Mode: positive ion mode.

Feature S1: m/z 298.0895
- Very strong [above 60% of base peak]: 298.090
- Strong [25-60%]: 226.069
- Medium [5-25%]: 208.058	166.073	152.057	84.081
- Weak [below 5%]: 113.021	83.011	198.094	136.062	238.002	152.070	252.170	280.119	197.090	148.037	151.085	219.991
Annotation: Likely formula C11H17NO7 ([M+Na]+, ion C11H17NNaO7+). It comes off at 38 s.
Structure candidates for C11H17NO7 [M+Na]+, most likely first: CC(O)=NC1C2OCC(O2)C(O)C1OC(C)C(=O)O (0.28) | CC(=O)NC1C2COC(O2)C(O)C1OC(C)C(=O)O (0.08) | C=CC(=O)N(C(C)=O)C1C(O)OC(CO)C(O)C1O (0.06) | not listed (0.58)
Peak assignments: 83.011: C2H4NaO2+ | 84.081: C5H10N+ | 113.021: C3H6NaO3+ | 148.037: C6H7NNaO2+ | 152.070: C8H10NO2+ | 208.058: C8H11NNaO4+ (C3H6O3 lost) | 226.069: C8H13NNaO5+ (C3H4O2 lost) | 298.090: precursor

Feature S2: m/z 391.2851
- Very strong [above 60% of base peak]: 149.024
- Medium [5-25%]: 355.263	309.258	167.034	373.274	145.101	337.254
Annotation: C24H38O4, [M+H]+: 12-Ketolithocholic acid or an isomer (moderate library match). C1C(O)CCC2(C)C1CCC1C2CC(=O)C2(C)C(C(C)CCC(=O)O)CCC12. Class: Lipids and lipid-like molecules > Steroids and steroid derivatives. It comes off at 13 s.
Peak assignments: 145.101: C11H13+ | 149.024: C8H5O3+ | 167.034: C8H7O4+ | 309.258: C23H33+ (CH6O4 lost) | 337.254: C24H33O+ (3 H2O lost) | 355.263: C24H35O2+ (2 H2O lost) | 373.274: C24H37O3+ (H2O lost)

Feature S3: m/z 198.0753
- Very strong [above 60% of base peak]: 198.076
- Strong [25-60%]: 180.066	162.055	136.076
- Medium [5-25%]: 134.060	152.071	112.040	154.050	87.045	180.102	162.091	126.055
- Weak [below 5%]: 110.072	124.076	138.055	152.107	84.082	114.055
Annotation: Composition C9H12NO4+; not identified further. It comes off at 28 s.
Peak assignments: 84.082: C5H10N+ | 87.045: C4H7O2+ | 112.040: C5H6NO2+ (C4H6O2 lost) | 114.055: C5H8NO2+ (C4H4O2 lost) | 124.076: C7H10NO+ (C2H2O3 lost) | 126.055: C6H8NO2+ (C3H4O2 lost) | 134.060: C8H8NO+ (CH2O2 + H2O lost) | 136.076: C8H10NO+ (CH2O3 lost) | 138.055: C7H8NO2+ (C2H4O2 lost) | 152.071: C8H10NO2+ (CH2O2 lost) | 154.050: C7H8NO3+ (C2H4O lost) | 162.055: C9H8NO2+ (2 H2O lost) | 180.066: C9H10NO3+ (H2O lost) | 198.076: precursor

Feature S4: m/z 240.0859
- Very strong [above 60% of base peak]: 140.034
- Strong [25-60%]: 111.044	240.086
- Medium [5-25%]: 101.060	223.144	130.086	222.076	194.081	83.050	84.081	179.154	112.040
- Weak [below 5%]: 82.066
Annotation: Likely formula C11H13NO5 ([M+H]+, ion C11H14NO5+). Likely class: Pyridines and derivatives. It comes off at 35 s.
Peak assignments: 82.066: C5H8N+ | 83.050: C5H7O+ | 84.081: C5H10N+ | 101.060: C5H9O2+ | 111.044: C6H7O2+ | 112.040: C5H6NO2+ | 140.034: C6H6NO3+ | 194.081: C10H12NO3+ (CH2O2 lost) | 222.076: C11H12NO4+ (H2O lost) | 240.086: precursor

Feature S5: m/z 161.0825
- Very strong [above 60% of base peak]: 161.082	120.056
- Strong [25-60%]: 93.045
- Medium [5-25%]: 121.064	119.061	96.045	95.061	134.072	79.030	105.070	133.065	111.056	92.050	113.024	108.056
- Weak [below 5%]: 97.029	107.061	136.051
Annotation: Composition C8H9N4+; not identified further. It comes off at 8 s.
Peak assignments: 79.030: C4H3N2+ (C4H6N2 lost) | 92.050: C6H6N+ (C2H3N3 lost) | 93.045: C5H5N2+ (C3H4N2 lost) | 95.061: C5H7N2+ (C3H2N2 lost) | 107.061: C6H7N2+ (C2H2N2 lost) | 108.056: C5H6N3+ (C3H3N lost) | 119.061: C7H7N2+ (CH2N2 lost) | 120.056: C6H6N3+ (C2H3N lost) | 121.064: C6H7N3+• | 134.072: C7H8N3+ (HCN lost) | 161.082: precursor

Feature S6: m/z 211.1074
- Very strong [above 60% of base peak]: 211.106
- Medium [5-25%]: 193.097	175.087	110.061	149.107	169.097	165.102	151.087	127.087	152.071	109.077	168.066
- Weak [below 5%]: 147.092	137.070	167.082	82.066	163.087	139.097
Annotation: Unknown. It comes off at 26 s.

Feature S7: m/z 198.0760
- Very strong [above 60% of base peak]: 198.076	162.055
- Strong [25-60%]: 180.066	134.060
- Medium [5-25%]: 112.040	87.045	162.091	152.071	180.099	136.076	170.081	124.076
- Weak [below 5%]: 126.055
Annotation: Composition C9H12NO4+; not identified further. It comes off at 34 s.
Peak assignments: 87.045: C4H7O2+ | 112.040: C5H6NO2+ (C4H6O2 lost) | 124.076: C7H10NO+ (C2H2O3 lost) | 126.055: C6H8NO2+ (C3H4O2 lost) | 134.060: C8H8NO+ (CH2O2 + H2O lost) | 136.076: C8H10NO+ (CH2O3 lost) | 152.071: C8H10NO2+ (CH2O2 lost) | 162.055: C9H8NO2+ (2 H2O lost) | 170.081: C8H12NO3+ (CO lost) | 180.066: C9H10NO3+ (H2O lost) | 198.076: precursor

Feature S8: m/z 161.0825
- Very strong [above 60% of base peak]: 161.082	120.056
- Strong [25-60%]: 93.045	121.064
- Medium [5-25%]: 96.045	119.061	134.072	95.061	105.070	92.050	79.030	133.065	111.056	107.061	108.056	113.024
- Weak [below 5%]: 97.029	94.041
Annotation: Composition C8H9N4+; not identified further. It comes off at 14 s.
Peak assignments: 79.030: C4H3N2+ (C4H6N2 lost) | 92.050: C6H6N+ (C2H3N3 lost) | 93.045: C5H5N2+ (C3H4N2 lost) | 94.041: C4H4N3+ (C4H5N lost) | 95.061: C5H7N2+ (C3H2N2 lost) | 107.061: C6H7N2+ (C2H2N2 lost) | 108.056: C5H6N3+ (C3H3N lost) | 119.061: C7H7N2+ (CH2N2 lost) | 120.056: C6H6N3+ (C2H3N lost) | 121.064: C6H7N3+• | 134.072: C7H8N3+ (HCN lost) | 161.082: precursor

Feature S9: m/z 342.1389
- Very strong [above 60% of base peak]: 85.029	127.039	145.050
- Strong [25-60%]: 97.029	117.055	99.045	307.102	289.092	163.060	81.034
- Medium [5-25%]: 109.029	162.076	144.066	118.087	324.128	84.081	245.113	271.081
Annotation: Composition C12H24NO10+; not identified further. It comes off at 20 s.
Peak assignments: 81.034: C5H5O+ | 85.029: C4H5O2+ | 97.029: C5H5O2+ | 99.045: C5H7O2+ | 109.029: C6H5O2+ | 117.055: C5H9O3+ | 127.039: C6H7O3+ | 145.050: C6H9O4+ | 162.076: C6H12NO4+ | 163.060: C6H11O5+ | 271.081: C12H15O7+ (H9NO3 lost) | 289.092: C12H17O8+ (2 H2O + NH3 lost) | 307.102: C12H19O9+ (H2O + NH3 lost) | 324.128: C12H22NO9+ (H2O lost)

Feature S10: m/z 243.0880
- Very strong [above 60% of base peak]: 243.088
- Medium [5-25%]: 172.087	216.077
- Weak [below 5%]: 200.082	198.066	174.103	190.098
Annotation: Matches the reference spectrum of lumichrome. Formula C12H10N4O2, ion [M+H]+, structure Cc1cc2nc3[nH]c(=O)[nH]c(=O)c3nc2cc1C. Class: Organoheterocyclic compounds / Pteridines and derivatives. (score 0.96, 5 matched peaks). It comes off at 13 s.
Peak assignments: 172.087: C10H10N3+ (C2HNO2 lost) | 198.066: C11H8N3O+ (CH3NO lost) | 200.082: C11H10N3O+ (HNCO lost) | 216.077: C11H10N3O2+ (HCN lost) | 243.088: precursor

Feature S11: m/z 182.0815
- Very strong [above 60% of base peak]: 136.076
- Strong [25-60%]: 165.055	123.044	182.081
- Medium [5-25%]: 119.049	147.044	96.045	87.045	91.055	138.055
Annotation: C9H11NO3, seen as [M+H]+. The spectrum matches Tyrosine, NC(Cc1ccc(O)cc1)C(=O)O (MSI level 2). (Carboxylic acids and derivatives). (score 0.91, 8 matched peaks). It comes off at 23 s.
Peak assignments: 91.055: C7H7+ (C2H5NO3 lost) | 119.049: C8H7O+ (CH5NO2 lost) | 123.044: C7H7O2+ (C2H5NO lost) | 136.076: C8H10NO+ (CH2O2 lost) | 147.044: C9H7O2+ (H2O + NH3 lost) | 165.055: C9H9O3+ (NH3 lost) | 182.081: precursor

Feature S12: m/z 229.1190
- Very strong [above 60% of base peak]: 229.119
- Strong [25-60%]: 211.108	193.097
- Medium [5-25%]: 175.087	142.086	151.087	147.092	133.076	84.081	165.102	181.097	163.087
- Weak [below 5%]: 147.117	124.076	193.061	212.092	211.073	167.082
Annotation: Likely formula C10H16N2O4 ([M+H]+, ion C10H17N2O4+). Likely class: Diazines. It comes off at 32 s.
Peak assignments: 84.081: C5H10N+ | 124.076: C7H10NO+ | 133.076: C8H9N2+ (C2H8O4 lost) | 142.086: C7H12NO2+ (C3H5NO2 lost) | 147.092: C9H11N2+ (CH6O4 lost) | 151.087: C8H11N2O+ (C2H6O3 lost) | 163.087: C9H11N2O+ (CH6O3 lost) | 165.102: C9H13N2O+ (CH2O2 + H2O lost) | 167.082: C8H11N2O2+ (C2H6O2 lost) | 175.087: C10H11N2O+ (3 H2O lost) | 181.097: C9H13N2O2+ (CH4O2 lost) | 193.097: C10H13N2O2+ (2 H2O lost) | 211.108: C10H15N2O3+ (H2O lost) | 212.092: C10H14NO4+ (NH3 lost) | 229.119: precursor

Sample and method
Organism or sample type: Mus musculus
Instrument: Q Exactive
Study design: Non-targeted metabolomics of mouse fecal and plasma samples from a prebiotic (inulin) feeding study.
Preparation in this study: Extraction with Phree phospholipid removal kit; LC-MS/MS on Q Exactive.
Treatment: inulin prebiotic
Extract: Phree phospholipid removal kit
Material: feces
Data set: Plasma and Fecal Samples
Keywords: metabolomics, plasma
MassIVE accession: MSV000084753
